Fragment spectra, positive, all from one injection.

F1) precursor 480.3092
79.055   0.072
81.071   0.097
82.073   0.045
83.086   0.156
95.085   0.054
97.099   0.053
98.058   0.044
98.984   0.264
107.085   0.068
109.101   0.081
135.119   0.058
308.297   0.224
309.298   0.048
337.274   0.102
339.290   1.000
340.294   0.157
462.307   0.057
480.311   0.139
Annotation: [M+H]+ of LPE 18:1, C23H46NO7P (rule-based lipid annotation). tR 236 s.
Assigned peaks: 480.311 precursor; 339.290 C21H39O3+; 337.274 C21H37O3+; 308.297 C20H38NO+; 135.119 C10H15+; 109.101 C8H13+; 107.085 C8H11+; 98.984 H4O4P+; 98.058 C5H8NO+; 95.085 C7H11+; 83.086 C6H11+; 81.071 C6H9+; 79.055 C6H7+

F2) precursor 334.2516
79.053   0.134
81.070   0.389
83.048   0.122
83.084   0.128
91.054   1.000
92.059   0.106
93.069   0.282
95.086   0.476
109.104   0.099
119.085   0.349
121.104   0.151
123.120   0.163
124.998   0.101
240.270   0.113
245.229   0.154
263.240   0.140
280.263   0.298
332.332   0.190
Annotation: Not annotated. tR 242 s.

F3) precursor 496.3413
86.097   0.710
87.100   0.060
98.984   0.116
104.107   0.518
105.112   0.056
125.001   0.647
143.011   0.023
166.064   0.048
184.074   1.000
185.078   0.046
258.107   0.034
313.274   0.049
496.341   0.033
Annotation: Lipid: LPC 16:0 (C24H50NO7P, [M+H]+). Branching and the place of the chain on the backbone are not determined. tR 232 s.
Assigned peaks: 496.341 precursor; 313.274 C19H37O3+; 125.001 C2H6O4P+; 104.107 C5H14NO+; 98.984 H4O4P+; 86.097 C5H12N+

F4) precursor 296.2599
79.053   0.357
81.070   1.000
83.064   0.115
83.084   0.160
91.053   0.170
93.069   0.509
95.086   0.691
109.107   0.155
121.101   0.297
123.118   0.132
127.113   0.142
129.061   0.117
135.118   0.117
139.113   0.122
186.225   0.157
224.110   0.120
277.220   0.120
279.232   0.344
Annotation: Composition C18H34NO2+; not identified further. Confidence 0.98. tR 231 s.
Assigned peaks: 279.232 C18H31O2+; 139.113 C9H15O+; 135.118 C10H15+; 127.113 C8H15O+; 123.118 C9H15+; 121.101 C9H13+; 95.086 C7H11+; 93.069 C7H9+; 91.053 C7H7+; 83.084 C6H11+; 81.070 C6H9+; 79.053 C6H7+

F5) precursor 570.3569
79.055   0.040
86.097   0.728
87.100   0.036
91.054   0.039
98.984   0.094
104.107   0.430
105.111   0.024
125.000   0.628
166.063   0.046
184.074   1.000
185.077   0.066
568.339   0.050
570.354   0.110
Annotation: lysophosphatidylcholine; LPC 22:5; C30H52NO7P; [M+H]+. tR 257 s.
Assigned peaks: 570.354 precursor; 184.074 C5H15NO4P+; 166.063 C5H13NO3P+; 125.000 C2H6O4P+; 104.107 C5H14NO+; 98.984 H4O4P+; 86.097 C5H12N+

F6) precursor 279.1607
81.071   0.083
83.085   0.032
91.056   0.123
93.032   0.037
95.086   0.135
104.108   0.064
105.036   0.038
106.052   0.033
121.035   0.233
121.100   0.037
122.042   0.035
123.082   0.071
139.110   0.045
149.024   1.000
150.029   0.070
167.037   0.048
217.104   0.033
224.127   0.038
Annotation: Likely formula C16H22O4 ([M+H]+, ion C16H23O4+). Class: Benzene and substituted derivatives. Confidence 0.93. tR 255 s.
Assigned peaks: 149.024 C8H5O3+; 123.082 C8H11O+; 95.086 C7H11+; 91.056 C7H7+; 81.071 C6H9+
Possible structures for C16H22O4 [M+H]+ (probability): Dibutyl phthalate, CCCCOC(=O)c1ccccc1C(=O)OCCCC, p=0.07; Diisobutyl phthalate, CC(C)COC(=O)c1ccccc1C(=O)OCC(C)C, p=0.05; not listed, p=0.88

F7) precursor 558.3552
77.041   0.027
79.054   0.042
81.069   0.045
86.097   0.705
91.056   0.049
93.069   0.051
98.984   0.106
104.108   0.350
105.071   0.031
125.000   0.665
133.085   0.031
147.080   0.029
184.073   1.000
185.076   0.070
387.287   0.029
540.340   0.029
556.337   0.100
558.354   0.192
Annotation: Fragments are those of a lysophosphatidylcholine. Mass fits LPC 21:4, C29H52NO7P, as [M+H]+. tR 242 s.
Assigned peaks: 558.354 precursor; 184.073 C5H15NO4P+; 125.000 C2H6O4P+; 104.108 C5H14NO+; 98.984 H4O4P+; 93.069 C7H9+; 91.056 C7H7+; 86.097 C5H12N+; 81.069 C6H9+; 79.054 C6H7+

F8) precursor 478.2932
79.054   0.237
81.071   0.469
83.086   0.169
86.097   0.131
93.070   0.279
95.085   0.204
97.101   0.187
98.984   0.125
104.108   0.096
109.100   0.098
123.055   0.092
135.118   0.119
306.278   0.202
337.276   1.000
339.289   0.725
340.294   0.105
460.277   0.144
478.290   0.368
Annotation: Fragments are those of a lysophosphatidylethanolamine. Mass fits LPE 18:2, C23H44NO7P, as [M+H]+. tR 232 s.
Assigned peaks: 478.290 precursor; 339.289 C21H39O3+; 337.276 C21H37O3+; 306.278 C20H36NO+; 135.118 C10H15+; 109.100 C8H13+; 98.984 H4O4P+; 97.101 C7H13+; 95.085 C7H11+; 93.070 C7H9+; 83.086 C6H11+; 81.071 C6H9+; 79.054 C6H7+

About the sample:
Organism or sample type: Mus musculus
Instrument: maXis
Preparation in this study: Tissue homogenized with a bead in 50% methanol (aqueous), then 3:1 dichloromethane:methanol (organic). Kinetex C8 column, water/acetonitrile with 0.1% formic acid, maXis Impact HD QTOF, positive mode, data-dependent MS/MS.
Material: footpad tissue
Title: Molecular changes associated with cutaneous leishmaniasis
